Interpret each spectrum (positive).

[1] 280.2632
BIG PEAKS (>30%) at m/z 95.0853 [C7H11+ (C11H23NO lost)],109.1004 [C8H13+ (C10H21NO lost)],81.0694 [C6H9+ (C12H25NO lost)],133.1003 [C10H13+ (C8H21NO lost)],119.0856 [C9H11+ (C9H23NO lost)].
MID-SIZE PEAKS (10-30%) at m/z 123.1171 [C9H15+ (C9H19NO lost)],225.1044,135.1161 [C10H15+ (C8H19NO lost)],83.0846 [C6H11+ (C12H23NO lost)],97.0634,147.1177,105.0699 [C8H9+ (C10H25NO lost)],121.1007 [C9H13+ (C9H21NO lost)],91.0550.
ID: Composition C18H34NO+; not identified further. Likely class: Fatty Acyls. Retention time: 342 s.

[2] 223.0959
BIG PEAKS (>30%) at m/z 177.0906 [C11H13O2+ (CH2O2 lost)],162.0671 [C10H10O2+•],163.0741 [C10H11O2+ (C2H4O2 lost)],159.0795 [C11H11O+ (CH2O2 + H2O lost)],121.0642 [C8H9O+ (C4H6O3 lost)].
MID-SIZE PEAKS (10-30%) at m/z 149.0960 [C10H13O+ (C2H2O3 lost)],187.0749 [C12H11O2+ (2 H2O lost)],205.0856 [C12H13O3+ (H2O lost)].
SMALL PEAKS (<10%) at m/z 178.0947,131.0845 [C10H11+ (C2H4O4 lost)],91.0539 [C7H7+ (C5H8O4 lost)],223.0971 [C12H15O4+ precursor],107.0488 [C7H7O+ (C5H8O3 lost)],116.0614.
ID: Likely formula C12H14O4 ([M+H]+, ion C12H15O4+). Retention time: 168 s.

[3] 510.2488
BIG PEAKS (>30%) at m/z 510.2494 [C29H36NO7+ precursor],202.0493 [C11H8NO3+],148.0383 [C8H6NO2+].
MID-SIZE PEAKS (10-30%) at m/z 203.0542,189.1608.
SMALL PEAKS (<10%) at m/z 133.1008 [C10H13+],119.0849 [C9H11+],147.1183,123.0787,121.1020,123.0404,109.1004 [C8H13+],190.0477,209.0779.
ID: Likely formula C29H35NO7 ([M+H]+, ion C29H36NO7+). Likely class: Steroids and steroid derivatives. Retention time: 273 s.
Candidates for C29H35NO7 [M+H]+, with the chance of each: 0.30 Pyripyropene O, CC(=O)OCC1(C)C(OC(C)=O)CCC2(C)C3Cc4c(cc(-c5cccnc5)oc4=O)OC3(C)CCC12 | 0.05 CC(=O)OC1CCC2(C)C(CC(OC(C)=O)C3(C)Oc4cc(-c5cccnc5)oc(=O)c4CC23)C1(C)C (in silico) | 0.65 not listed

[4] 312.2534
BIG PEAKS (>30%) at m/z 208.1692 [C13H22NO+ (C5H12O2 lost)],226.1795 [C13H24NO2+ (C5H10O lost)].
MID-SIZE PEAKS (10-30%) at m/z 81.0698 [C6H9+].
SMALL PEAKS (<10%) at m/z 227.1831,209.1714,95.0854 [C7H11+],123.1151,107.0855 [C8H11+],105.0692 [C8H9+],121.1005 [C9H13+ (C9H21NO3 lost)],147.1156 [C11H15+ (C7H19NO3 lost)],173.1321,131.0843 [C10H11+ (C8H23NO3 lost)],191.1433.
ID: Composition C18H34NO3+; not identified further. Retention time: 215 s.

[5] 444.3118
BIG PEAKS (>30%) at m/z 136.0751 [C8H10NO+],165.0541 [C9H9O3+],182.0807 [C9H12NO3+].
MID-SIZE PEAKS (10-30%) at m/z 123.0429,147.0432 [C9H7O2+].
SMALL PEAKS (<10%) at m/z 119.0490 [C8H7O+],137.0779,166.0576,91.0542 [C7H7+],109.1002 [C8H13+],95.0860 [C7H11+],81.0694 [C6H9+],121.1010 [C9H13+],123.0808.
ID: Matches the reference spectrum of FA 18:2 amide of tyrosine: C27H41NO4, ion [M+H]+. The chain is known only by its carbons and double bonds. Compound class: N-acyl amide. Retention time: 331 s.

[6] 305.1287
BIG PEAKS (>30%) at m/z 187.0862 [C11H11N2O+ (C8H6O lost)].
MID-SIZE PEAKS (10-30%) at m/z 118.0644 [C8H8N+ (C11H9NO2 lost)],305.1288 [C19H17N2O2+ precursor],188.0891,290.1048 [C18H14N2O2+•],289.0973 [C18H13N2O2+ (CH4 lost)].
SMALL PEAKS (<10%) at m/z 277.1321 [C18H17N2O+ (CO lost)],132.0799 [C9H10N+ (C10H7NO2 lost)],117.0565,212.0576,91.0540 [C7H7+],262.1091,245.1077,213.0669.
ID: Likely formula C19H16N2O2 ([M+H]+, ion C19H17N2O2+). Likely class: Diazines. Retention time: 309 s.
Candidates for C19H16N2O2 [M+H]+, with the chance of each: 0.48 3,6-dibenzylidene-5-methoxypyrazin-2-one, COc1nc(=Cc2ccccc2)c(=O)[nH]c1=Cc1ccccc1 | 0.04 3,6-dibenzylidene-1-methylpiperazine-2,5-dione, Cn1c(=Cc2ccccc2)c(O)nc(=Cc2ccccc2)c1=O | 0.48 not listed

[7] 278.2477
BIG PEAKS (>30%) at m/z 81.0700 [C6H9+ (C12H23NO lost)],95.0851 [C7H11+ (C11H21NO lost)],109.1006 [C8H13+ (C10H19NO lost)],93.0696 [C7H9+ (C11H23NO lost)],121.0999 [C9H13+ (C9H19NO lost)],135.1150,107.0848 [C8H11+ (C10H21NO lost)],119.0849 [C9H11+ (C9H21NO lost)],131.0842 [C10H11+ (C8H21NO lost)],67.0542 [C5H7+],173.1323.
MID-SIZE PEAKS (10-30%) at m/z 145.0998 [C11H13+ (C7H19NO lost)],133.1003 [C10H13+ (C8H19NO lost)],149.1324 [C11H17+ (C7H15NO lost)].
ID: Composition C18H32NO+; not identified further. Retention time: 324 s.

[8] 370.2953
BIG PEAKS (>30%) at m/z 106.0489 [C3H8NO3+].
MID-SIZE PEAKS (10-30%) at m/z 95.0850 [C7H11+],135.1156 [C10H15+],121.1004 [C9H13+],88.0392 [C3H6NO2+],149.1296,93.0690 [C7H9+],123.0798,83.0842,352.2847 [C21H38NO3+ (H2O lost)],81.0700 [C6H9+].
SMALL PEAKS (<10%) at m/z 123.1157 [C9H15+],107.0852 [C8H11+],109.0999 [C8H13+].
ID: Composition C21H40NO4+; not identified further. Likely class: Carboxylic acids and derivatives. Retention time: 336 s.

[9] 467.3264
BIG PEAKS (>30%) at m/z 188.0701 [C11H10NO2+],159.0911 [C10H11N2+].
MID-SIZE PEAKS (10-30%) at m/z 146.0594 [C9H8NO+],189.0733,205.0964 [C11H13N2O2+].
SMALL PEAKS (<10%) at m/z 144.0802 [C10H10N+],132.0801 [C9H10N+],170.0594 [C11H8NO+],130.0656 [C9H8N+],160.0911,118.0643 [C8H8N+],147.0621,206.0990,142.0643 [C10H8N+].
ID: [M+H]+ of FA 18:2 amide of tryptophan, C29H42N2O3; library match, given at the level the spectrum supports. Class: N-acyl amide. Retention time: 351 s.

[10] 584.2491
BIG PEAKS (>30%) at m/z 584.2490 [C31H38NO10+ precursor].
MID-SIZE PEAKS (10-30%) at m/z 148.0386 [C8H6NO2+],202.0497 [C11H8NO3+],265.1208 [C18H17O2+],386.1745 [C25H24NO3+ (C6H14O7 lost)].
SMALL PEAKS (<10%) at m/z 318.1127 [C20H16NO3+],283.1317 [C18H19O3+],239.1429 [C17H19O+],404.1873,122.0594 [C7H8NO+],185.1324 [C14H17+],106.0274 [C6H4NO+],325.1429 [C20H21O4+],266.1276.
ID: Level 2: Pyripyropene A | C31H37NO10 | [M+H]+ | CC(=O)OCC1(C)C(OC(C)=O)CCC2(C)C1CC(OC(C)=O)C1(C)Oc3cc(-c4cccnc4)oc(=O)c3C(O)C21 Stereochemistry is not determined. (Steroids and steroid derivatives). Retention time: 254 s.

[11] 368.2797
BIG PEAKS (>30%) at m/z 106.0493 [C3H8NO3+].
MID-SIZE PEAKS (10-30%) at m/z 81.0691 [C6H9+],95.0852 [C7H11+],88.0393 [C3H6NO2+],109.1004 [C8H13+].
SMALL PEAKS (<10%) at m/z 123.1148,105.0702 [C8H9+],93.0697 [C7H9+],121.1004 [C9H13+],67.0543 [C5H7+],119.0854 [C9H11+],123.0784,147.1168 [C11H15+],161.1328 [C12H17+].
ID: Composition C21H38NO4+; not identified further. Likely class: Carboxylic acids and derivatives. Retention time: 318 s.

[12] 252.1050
BIG PEAKS (>30%) at m/z 206.0997 [C12H16NS+ (CH2O2 lost)],146.0962 [C10H12N+ (C3H6O2S lost)],224.1101 [C12H18NOS+ (CO lost)].
MID-SIZE PEAKS (10-30%) at m/z 172.1112 [C12H14N+ (CH4O2S lost)],252.1046 [C13H18NO2S+ precursor],150.0369 [C8H8NS+ (C5H10O2 lost)],179.0882 [C11H15S+ (C2H3NO2 lost)],191.0758 [C11H13NS+•],157.0873 [C11H11N+•],119.0852 [C9H11+ (C4H7NO2S lost)],207.1027,144.0806 [C10H10N+ (C3H8O2S lost)],173.1196 [C12H15N+•],164.0523 [C9H10NS+ (C4H8O2 lost)].
ID: Likely formula C13H17NO2S ([M+H]+, ion C13H18NO2S+). Retention time: 176 s.

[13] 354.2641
BIG PEAKS (>30%) at m/z 336.2523 [C20H34NO3+ (H2O lost)],318.2424 [C20H32NO2+ (2 H2O lost)].
MID-SIZE PEAKS (10-30%) at m/z 123.0790,95.0859 [C7H11+],135.0792 [C9H11O+],119.0846 [C9H11+],121.0999 [C9H13+],133.1013 [C10H13+],159.1169 [C12H15+ (C8H21NO4 lost)],337.2577,145.1010 [C11H13+],107.0870,93.0688 [C7H9+],81.0706 [C6H9+].
ID: Composition C20H36NO4+; not identified further. Retention time: 258 s.

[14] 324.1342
BIG PEAKS (>30%) at m/z 118.0644 [C8H8N+],91.0542 [C7H7+].
MID-SIZE PEAKS (10-30%) at m/z 134.0603 [C8H8NO+ (C10H10N2O2 lost)],279.1120 [C17H15N2O2+ (CH3NO lost)],281.1310,163.0855 [C9H11N2O+ (C9H7NO2 lost)],262.1098 [C17H14N2O+•],264.1253 [C17H16N2O+•],146.0606.
SMALL PEAKS (<10%) at m/z 119.0681,120.0805 [C8H10N+],263.1158,173.0708 [C10H9N2O+ (C8H9NO2 lost)],307.1074 [C18H15N2O3+ (NH3 lost)].
ID: Ion formula probably C18H18N3O3+. Another ion of the same compound would help confirm this. Retention time: 222 s.

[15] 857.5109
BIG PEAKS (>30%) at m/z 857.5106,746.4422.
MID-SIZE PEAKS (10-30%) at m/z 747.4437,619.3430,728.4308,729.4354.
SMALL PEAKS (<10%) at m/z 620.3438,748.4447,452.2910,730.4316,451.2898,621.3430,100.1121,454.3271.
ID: No confident match or formula. Retention time: 249 s.

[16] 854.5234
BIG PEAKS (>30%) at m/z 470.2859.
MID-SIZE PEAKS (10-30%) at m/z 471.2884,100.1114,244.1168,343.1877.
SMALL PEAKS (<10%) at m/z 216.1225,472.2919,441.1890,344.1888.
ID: No confident match or formula. Retention time: 236 s.

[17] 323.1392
BIG PEAKS (>30%) at m/z 116.0488 [C8H6N+],173.0701 [C10H9N2O+ (C9H10O2 lost)],91.0538 [C7H7+],150.0904 [C9H12NO+ (C10H7NO2 lost)],118.0642 [C8H8N+],201.0656 [C11H9N2O2+ (C8H10O lost)],146.0591 [C9H8NO+ (C10H11NO2 lost)],128.0483 [C9H6N+ (C10H13NO3 lost)].
MID-SIZE PEAKS (10-30%) at m/z 117.0553,103.0540 [C8H7+].
SMALL PEAKS (<10%) at m/z 174.0735,145.0759 [C9H9N2+ (C10H10O3 lost)],144.0439 [C9H6NO+ (C10H13NO2 lost)],305.2238.
ID: Likely formula C19H18N2O3 ([M+H]+, ion C19H19N2O3+). Retention time: 208 s.
Candidates for C19H18N2O3 [M+H]+, with the chance of each: 0.13 COC1(Cc2ccccc2)NC(=O)C(=Cc2ccccc2)NC1=O (in silico) | 0.87 not listed

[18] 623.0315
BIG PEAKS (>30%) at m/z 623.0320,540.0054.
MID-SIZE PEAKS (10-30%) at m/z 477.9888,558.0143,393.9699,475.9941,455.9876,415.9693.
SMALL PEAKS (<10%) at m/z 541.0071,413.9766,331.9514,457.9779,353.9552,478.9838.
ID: Unassigned. Retention time: 170 s.

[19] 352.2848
BIG PEAKS (>30%) at m/z 109.1004 [C8H13+],136.1113 [C9H14N+],95.0857 [C7H11+],90.0539 [C3H8NO2+],93.0700 [C7H9+],123.0786,296.2916,165.0543 [C9H9O3+ (C12H29N lost)],119.0841,121.1030,100.0759 [C5H10NO+],182.1158,164.1088,137.0950 [C9H13O+].
ID: Composition C21H38NO3+; not identified further. Retention time: 338 s.

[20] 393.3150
BIG PEAKS (>30%) at m/z 249.1630 [C19H21+ (C9H20O lost)],375.3049 [C28H39+ (H2O lost)],250.1696 [C19H22+•],251.1780 [C19H23+ (C9H18O lost)],157.1008 [C12H13+],235.1481 [C18H19+ (C10H22O lost)],195.1168 [C15H15+ (C13H26O lost)],209.1323 [C16H17+ (C12H24O lost)],223.1468 [C17H19+ (C11H22O lost)].
MID-SIZE PEAKS (10-30%) at m/z 376.3081,221.1319 [C17H17+ (C11H24O lost)],211.1473 [C16H19+ (C12H22O lost)],234.1408,197.1322 [C15H17+ (C13H24O lost)].
ID: Ion formula probably C28H41O+. Retention time: 326 s.

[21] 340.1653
BIG PEAKS (>30%) at m/z 150.0907 [C9H12NO+ (C10H10N2O2 lost)],201.0655 [C11H9N2O2+ (C8H13NO lost)],91.0536 [C7H7+],118.0642 [C8H8N+],116.0482 [C8H6N+],295.1441 [C18H19N2O2+ (CH3NO lost)],146.0595 [C9H8NO+ (C10H14N2O2 lost)].
MID-SIZE PEAKS (10-30%) at m/z 173.0706 [C10H9N2O+ (C9H13NO2 lost)],323.1413,128.0491 [C9H6N+].
SMALL PEAKS (<10%) at m/z 202.0686,220.1116 [C16H14N+ (C3H8N2O3 lost)],151.0940,292.1205.
ID: Likely formula C19H21N3O3 ([M+H]+, ion C19H22N3O3+). Retention time: 197 s.

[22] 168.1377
BIG PEAKS (>30%) at m/z 150.1270 [C10H16N+ (H2O lost)],135.1032 [C9H13N+•],168.1373 [C10H18NO+ precursor].
MID-SIZE PEAKS (10-30%) at m/z 138.0909 [C8H12NO+ (C2H6 lost)],134.0956 [C9H12N+ (CH6O lost)],151.1303,120.0797 [C8H10N+ (C2H8O lost)].
SMALL PEAKS (<10%) at m/z 124.0745 [C7H10NO+ (C3H8 lost)],112.0746 [C6H10NO+ (C4H8 lost)],139.0980,122.0957 [C8H12N+ (C2H6O lost)],136.1075,121.0872,123.1169.
ID: Likely formula C10H17NO ([M+H]+, ion C10H18NO+). Retention time: 157 s.

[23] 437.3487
BIG PEAKS (>30%) at m/z 437.3494 [C24H45N4O3+ precursor],158.0919 [C6H12N3O2+],175.1180 [C6H15N4O2+].
MID-SIZE PEAKS (10-30%) at m/z 378.2999 [C23H40NO3+ (CH5N3 lost)],116.0695 [C5H10NO2+],420.3207 [C24H42N3O3+ (NH3 lost)],112.0861 [C5H10N3+],379.3013.
SMALL PEAKS (<10%) at m/z 115.0858 [C5H11N2O+],130.0966 [C5H12N3O+],421.3284 [C24H43N3O3+•],70.0653 [C4H8N+],123.0410,377.3156 [C23H41N2O2+ (CH4N2O lost)].
ID: Likely formula C24H44N4O3 ([M+H]+, ion C24H45N4O3+). Likely class: Carboxylic acids and derivatives. Retention time: 275 s.

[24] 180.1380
BIG PEAKS (>30%) at m/z 72.0806 [C4H10N+ (C7H8O lost)],123.0807.
MID-SIZE PEAKS (10-30%) at m/z 123.0457,164.1061 [C10H14NO+ (CH4 lost)],95.0499.
SMALL PEAKS (<10%) at m/z 137.0955 [C9H13O+ (C2H5N lost)],93.0696 [C7H9+ (C4H9NO lost)],125.0618,91.0539 [C7H7+ (C4H11NO lost)],95.0889,135.0782,98.9871,81.0697 [C6H9+ (C5H9NO lost)],113.9617.
ID: Composition C11H18NO+; not identified further. Retention time: 192 s.

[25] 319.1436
BIG PEAKS (>30%) at m/z 201.1018 [C12H13N2O+ (C8H6O lost)],291.1489 [C19H19N2O+ (CO lost)].
MID-SIZE PEAKS (10-30%) at m/z 132.0802 [C9H10N+ (C11H9NO2 lost)],319.1450 [C20H19N2O2+ precursor],303.1117 [C19H15N2O2+ (CH4 lost)],304.1199 [C19H16N2O2+•],91.0530 [C7H7+],202.1044.
SMALL PEAKS (<10%) at m/z 131.0721,175.0627,190.0847 [C11H12NO2+ (C9H7N lost)],276.1227,292.1526,130.0637 [C9H8N+ (C11H11NO2 lost)].
ID: Likely formula C20H18N2O2 ([M+H]+, ion C20H19N2O2+). Likely class: Diazines. Retention time: 315 s.
Candidates for C20H18N2O2 [M+H]+, with the chance of each: 0.12 3,6-dibenzylidene-1,4-dimethylpiperazine-2,5-dione, Cn1c(=O)c(=Cc2ccccc2)n(C)c(=O)c1=Cc1ccccc1 | 0.12 3,6-dibenzylidene-5-methoxy-1-methylpyrazin-2-one, COc1nc(=Cc2ccccc2)c(=O)n(C)c1=Cc1ccccc1 (in silico) | 0.76 not listed

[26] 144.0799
BIG PEAKS (>30%) at m/z 144.0795 [C10H10N+ precursor],115.0532 [C9H7+ (CH3N lost)],117.0590.
MID-SIZE PEAKS (10-30%) at m/z 142.0644,91.0547 [C7H7+ (C3H3N lost)],127.0546 [C10H7+ (NH3 lost)],128.0620 [C10H8+•].
SMALL PEAKS (<10%) at m/z 128.0473,116.0567,90.0473,105.0435,104.0463,113.9630,118.0710.
ID: Composition C10H10N+; not identified further. Likely class: Indoles and derivatives. Retention time: 187 s.

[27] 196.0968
BIG PEAKS (>30%) at m/z 150.0906 [C9H12NO+ (CH2O2 lost)],106.0645,122.0957.
MID-SIZE PEAKS (10-30%) at m/z 80.0498,151.0950,108.0443,132.0797,120.0806.
SMALL PEAKS (<10%) at m/z 79.0531 [C6H7+ (C4H7NO3 lost)],107.0691,94.0638,96.0436,105.0667,123.0977.
ID: Composition C10H14NO3+; not identified further. Another ion of the same compound would help confirm this. Retention time: 186 s.

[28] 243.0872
BIG PEAKS (>30%) at m/z 172.0868 [C10H10N3+ (C2HNO2 lost)],198.0654 [C11H8N3O+ (CH3NO lost)],243.0877 [C12H11N4O2+ precursor],216.0769 [C11H10N3O2+ (HCN lost)].
MID-SIZE PEAKS (10-30%) at m/z 170.0708 [C10H8N3+ (C2H3NO2 lost)],145.0754 [C9H9N2+ (C3H2N2O2 lost)],200.0821 [C11H10N3O+ (HNCO lost)].
SMALL PEAKS (<10%) at m/z 199.0692,130.0631,173.0890,217.0788,118.0637 [C8H8N+ (C4H3N3O2 lost)],103.0528,157.0656.
ID: Putatively lumichrome (C12H10N4O2, [M+H]+): Cc1cc2nc3[nH]c(=O)[nH]c(=O)c3nc2cc1C. (Organoheterocyclic compounds > Pteridines and derivatives). Retention time: 183 s.

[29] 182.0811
BIG PEAKS (>30%) at m/z 118.0644 [C8H8N+ (CH2O2 + H2O lost)].
MID-SIZE PEAKS (10-30%) at m/z 91.0538 [C7H7+ (C2H5NO3 lost)],146.0589 [C9H8NO+ (2 H2O lost)],117.0566 [C8H7N+•],93.0578 [C6H7N+•].
SMALL PEAKS (<10%) at m/z 128.0482 [C9H6N+ (3 H2O lost)],119.0666,123.0797,106.0637,133.0506,105.0417,164.0689,97.9686,79.0529.
ID: Likely formula C9H11NO3 ([M+H]+, ion C9H12NO3+). Retention time: 171 s.
Candidates for C9H11NO3 [M+H]+, with the chance of each: 0.23 O=C(O)c1ccccc1NCCO | 0.77 not listed

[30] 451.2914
BIG PEAKS (>30%) at m/z 197.1276 [C10H17N2O2+],100.1112 [C6H14N+],72.0804 [C4H10N+].
MID-SIZE PEAKS (10-30%) at m/z 296.1980 [C17H28O4+•],198.1317,324.1902 [C16H26N3O4+ (C7H13NO lost)].
SMALL PEAKS (<10%) at m/z 451.2901 [C23H39N4O5+ precursor],297.1983,180.1034,210.1510,225.1139,209.0828,152.1064 [C9H14NO+],101.1149.
ID: Composition C23H39N4O5+; not identified further. Retention time: 244 s.

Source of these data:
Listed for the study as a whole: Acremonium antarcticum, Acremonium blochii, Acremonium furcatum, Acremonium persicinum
Acquired on: impact HD
Preparation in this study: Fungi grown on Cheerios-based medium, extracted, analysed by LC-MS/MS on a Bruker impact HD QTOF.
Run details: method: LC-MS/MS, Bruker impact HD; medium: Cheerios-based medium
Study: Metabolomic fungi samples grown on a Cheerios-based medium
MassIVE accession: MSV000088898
